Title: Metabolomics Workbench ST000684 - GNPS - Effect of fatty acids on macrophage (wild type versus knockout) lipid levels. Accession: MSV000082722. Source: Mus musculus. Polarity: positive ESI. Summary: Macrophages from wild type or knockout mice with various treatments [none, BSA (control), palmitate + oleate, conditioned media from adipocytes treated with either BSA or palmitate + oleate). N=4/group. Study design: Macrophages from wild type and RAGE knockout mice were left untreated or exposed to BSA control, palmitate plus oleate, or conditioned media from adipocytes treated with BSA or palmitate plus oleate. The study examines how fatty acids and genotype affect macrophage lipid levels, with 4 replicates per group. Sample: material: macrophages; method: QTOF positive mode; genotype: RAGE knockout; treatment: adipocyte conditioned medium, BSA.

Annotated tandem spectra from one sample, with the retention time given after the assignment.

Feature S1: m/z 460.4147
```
* 460.4148 (100) C30H54NO2+ precursor
* 425.3771 (51) C30H49O+
* 135.1163 (41) C10H15+
* 191.1786 (35) C14H23+
* 121.1012 (21) C9H13+
* 149.1314 (18) C11H17+
* 107.0850 (14) C8H11+
* 109.1011 (14) C8H13+
* 95.0859 (14) C7H11+
* 163.1476 (13) C12H19+
* 123.1165 (13) C9H15+
* 147.1157 (13) C11H15+
* 161.1313 (13) C12H17+
* 189.1633 (12) C14H21+
* 175.1478 (12) C13H19+
* 217.1936 (12) C16H25+
* 133.1006 (11) C10H13+
* 203.1800 (10) C15H23+
* 177.1620 (10)
* 407.3672 (10) C30H47+
* 119.0856 (10) C9H11+
* 231.2108 (9) C17H27+
```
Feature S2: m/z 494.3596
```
* 494.3610 (100) C25H53NO6P+ precursor
* 322.3469 (24) C22H44N+
* 340.3583 (12) C22H46NO+
* 476.3496 (10) C25H51NO5P+
* 420.3302 (3)
* 476.2281 (1)
* 451.3183 (1) C23H48O6P+
* 102.1284 (1) C6H16N+
```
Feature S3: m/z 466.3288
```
* 466.3298 (100) C23H49NO6P+ precursor
* 294.3161 (39) C20H40N+
* 312.3267 (21) C20H42NO+
* 448.3189 (20) C23H47NO5P+
* 392.2940 (5) C20H43NO4P+
* 423.2894 (2)
```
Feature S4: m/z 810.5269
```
* 311.2575 (100) C19H35O3+
* 385.2733 (88)
* 793.5020 (33) C44H74O10P+
* 810.5293 (32) C44H77NO10P+ precursor
* 775.4906 (11) C44H72O9P+
* 621.4860 (5)
```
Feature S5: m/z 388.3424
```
* 371.3160 (100) C22H43O4+
* 129.0541 (59) C6H9O3+
* 259.1894 (26) C14H27O4+
* 111.0436 (19) C6H7O2+
* 241.1794 (18)
* 147.0643 (17) C6H11O4+
* 388.3445 (16) C22H46NO4+ precursor
* 101.0597 (10) C5H9O2+
```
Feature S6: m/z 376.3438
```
* 341.3041 (100) C21H41O3+
* 359.3147 (58) C21H43O4+
* 267.2678 (19) C18H35O+
* 376.3406 (17) C21H46NO4+ precursor
* 285.2795 (4) C18H37O2+
```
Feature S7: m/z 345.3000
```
* 327.2886 (100) C20H39O3+
* 345.2981 (48) C20H41O4+ precursor
* 253.2522 (26) C17H33O+
* 328.0814 (7)
* 271.2618 (6) C17H35O2+
* 285.1641 (4)
```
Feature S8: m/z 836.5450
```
* 337.2732 (100) C21H37O3+
* 385.2727 (80)
* 836.5410 (78) C46H79NO10P+ precursor
* 819.5118 (54) C46H76O10P+
* 361.2709 (33) C23H37O3+
* 801.5112 (15)
* 647.4990 (5)
```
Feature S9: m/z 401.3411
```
* 401.3398 (100) C27H45O2+ precursor
* 383.3303 (78) C27H43O+
* 365.3199 (18) C27H41+
* 366.3136 (5)
* 213.1576 (4)
* 133.1030 (4)
* 159.1174 (4) C12H15+
* 341.0933 (4)
* 173.1262 (3)
```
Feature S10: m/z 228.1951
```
* 228.1962 (100) C13H26NO2+ precursor
* 175.1471 (42) C13H19+
* 193.1588 (28) C13H21O+
* 95.0864 (27) C7H11+
* 211.1675 (20) C13H23O2+
* 109.0993 (16)
* 81.0731 (16)
* 67.0548 (13) C5H7+
* 119.0851 (10) C9H11+
* 133.0992 (9)
* 55.0567 (8)
* 123.1168 (8) C9H15+
* 91.0544 (7) C7H7+
* 69.0707 (6) C5H9+
* 83.0876 (6)
* 97.0991 (6)
* 147.1150 (6)
* 151.1474 (5) C11H19+
* 135.1134 (4)
* 127.0839 (4)
* 111.0813 (4) C7H11O+
* 107.0850 (4) C8H11+
```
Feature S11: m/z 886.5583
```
* 387.2891 (100) C25H39O3+
* 385.2738 (85) C25H37O3+
* 886.5600 (48) C50H81NO10P+ precursor
* 869.5316 (38) C50H78O10P+
* 851.5204 (11) C50H76O9P+
```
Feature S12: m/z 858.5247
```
* 385.2742 (100) C25H37O3+
* 359.2579 (81) C23H35O3+
* 841.4998 (36) C48H74O10P+
* 823.4920 (14) C48H72O9P+
* 184.0714 (9)
* 840.5433 (7)
* 798.4529 (5)
```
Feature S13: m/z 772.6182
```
* 754.4982 (100)
* 755.5931 (70) C44H84O7P+
* 184.0725 (69) C5H15NO4P+
* 631.4935 (47)
* 613.4814 (45)
* 364.2628 (42)
* 373.2406 (20)
* 409.2622 (19)
* 736.4984 (18)
* 391.2454 (17)
* 654.4156 (16)
* 257.1914 (15)
* 595.4647 (12)
* 531.4059 (11)
* 736.4689 (11)
* 133.0871 (10)
* 313.2826 (10)
* 576.3519 (9)
* 755.5520 (8)
* 266.2772 (8)
* 266.2916 (7)
* 453.2058 (7)
```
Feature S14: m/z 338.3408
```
* 338.3411 (100) C22H44NO+ precursor
* 321.3149 (18) C22H41O+
* 303.3048 (11) C22H39+
* 135.1162 (3) C10H15+
* 59.0627 (3)
* 83.0868 (3)
* 69.0714 (3)
* 97.1019 (2) C7H13+
* 149.1320 (2) C11H17+
* 121.1002 (2) C9H13+
* 95.0855 (2) C7H11+
* 57.0723 (2)
* 109.1001 (1) C8H13+
* 163.1471 (1) C12H19+
* 282.2820 (1)
* 81.0707 (1) C6H9+
* 111.1161 (1) C8H15+
* 177.1640 (1) C13H21+
* 114.0911 (1) C6H12NO+
* 107.0855 (1) C8H11+
* 97.0649 (1) C6H9O+
* 71.0864 (1) C5H11+
```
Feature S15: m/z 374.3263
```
* 339.2901 (100) C21H39O3+
* 357.3010 (88) C21H41O4+
* 265.2522 (68) C18H33O+
* 374.3254 (32) C21H44NO4+ precursor
* 247.2417 (28) C18H31+
* 283.2618 (10) C18H35O2+
* 135.1154 (10)
* 121.1006 (9) C9H13+
* 149.1322 (5) C11H17+
* 95.0861 (4) C7H11+
```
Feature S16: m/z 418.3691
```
* 401.3418 (100) C27H45O2+
* 383.3293 (33) C27H43O+
* 418.3675 (15) C27H48NO2+ precursor
* 365.3199 (7) C27H41+
```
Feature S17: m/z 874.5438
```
* 597.4880 (100)
* 857.5195 (19) C45H78O13P+
* 311.2590 (5) C19H35O3+
* 375.2881 (4) C24H39O3+
* 856.5959 (4)
```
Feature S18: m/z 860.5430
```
* 385.2743 (100) C25H37O3+
* 361.2717 (99) C23H37O3+
* 860.5460 (94) C48H79NO10P+ precursor
* 843.5135 (39) C48H76O10P+
* 825.5033 (18) C48H74O9P+
* 802.5887 (6)
```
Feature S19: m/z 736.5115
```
* 311.2572 (100) C19H35O3+
* 719.4850 (22) C38H72O10P+
* 736.5124 (14) C38H75NO10P+ precursor
* 701.4726 (7) C38H70O9P+
```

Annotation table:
S1 (460.4147): Ion C30H54NO2+, likely [M+NH4]+ of C30H50O2; structure open. (p = 0.97). Observed at 275 s.
Candidates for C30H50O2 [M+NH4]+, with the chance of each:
- diepoxysqualene, CC(=CCCC=C(C)CCC=C(C)CCC1OC1(C)C)CCC=C(C)CCC1OC1(C)C 0.21
- CC(=CCCC=C(C)CCC1OC1(C)C)CCC=C(C)CCC=C(C)CCC1OC1(C)C 0.04
- Lup-20(29)-ene-2alpha,3beta-diol, C=C(C)C1CCC2(C)CCC3(C)C(CCC4C5(C)CC(O)C(O)C(C)(C)C5CCC43C)C12 0.03
- not listed 0.72
S2 (494.3596): Lipid LPE O-20:1 (C25H52NO6P, [M+H]+); chains and positions are not fixed. (p = 0.91). Observed at 224 s.
S3 (466.3288): Ion C23H49NO6P+, likely [M+H]+ of C23H48NO6P; structure open. (p = 0.98). Observed at 171 s.
S4 (810.5269): Ion C44H77NO10P+, likely [M+NH4]+ of C44H73O10P; structure open. Class: Glycerophospholipids. Observed at 269 s.
S5 (388.3424): The ion is C22H46NO4+. Class: Fatty Acyls. (p = 1.00). Observed at 247 s.
S6 (376.3438): Ion C21H46NO4+, likely [M+NH4]+ of C21H42O4; structure open. (p = 1.00). Observed at 219 s.
S7 (345.3000): The ion is C20H41O4+. Class: Glycerolipids. (p = 1.00). Observed at 185 s.
S8 (836.5450): Ion C46H79NO10P+, likely [M+NH4]+ of C46H75O10P; structure open. Observed at 284 s.
S9 (401.3411): Ion C27H45O2+, likely [M+H]+ of C27H44O2; structure open. Observed at 186 s.
Candidates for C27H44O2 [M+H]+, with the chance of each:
- alfacalcidol, C=C1C(=CC=C2CCCC3(C)C2CCC3C(C)CCCC(C)C)CC(O)CC1O 0.35
- cholesta-5,7-dien-3beta,25-diol, CC(CCCC(C)(C)O)C1CCC2C3=CC=C4CC(O)CCC4(C)C3CCC21C 0.11
- cholesta-5,7-dien-3beta,24S-diol, CC(C)C(O)CCC(C)C1CCC2C3=CC=C4CC(O)CCC4(C)C3CCC21C 0.05
- Cholesta-5,7-diene-1,3-diol, CC(C)CCCC(C)C1CCC2C3=CC=C4CC(O)CC(O)C4(C)C3CCC21C 0.05
- not listed 0.44
S10 (228.1951): The ion is C13H26NO2+. Class: Fatty Acyls. (p = 1.00). Observed at 178 s.
S11 (886.5583): Ion C50H81NO10P+, likely [M+NH4]+ of C50H77O10P; structure open. Observed at 284 s.
S12 (858.5247): Tentative composition C48H77NO10P+. Observed at 257 s.
S13 (772.6182): [M+H]+ of PC O-36:2, C44H86NO7P (rule-based lipid annotation). Observed at 240 s.
S14 (338.3408): The ion is C22H44NO+. Observed at 268 s.
S15 (374.3263): Lipid MG 18:1 (C21H40O4, [M+NH4]+); chains and positions are not fixed. Observed at 168 s.
S16 (418.3691): The ion is C27H48NO2+. Observed at 243 s.
S17 (874.5438): [M+NH4]+ of PI 36:5, C45H77O13P (rule-based lipid annotation). Observed at 290 s.
S18 (860.5430): Tentative composition C48H79NO10P+. Observed at 282 s.
S19 (736.5115): Ion C38H75NO10P+, likely [M+NH4]+ of C38H71O10P; structure open. Class: Glycerophospholipids. (p = 0.94). Observed at 263 s.
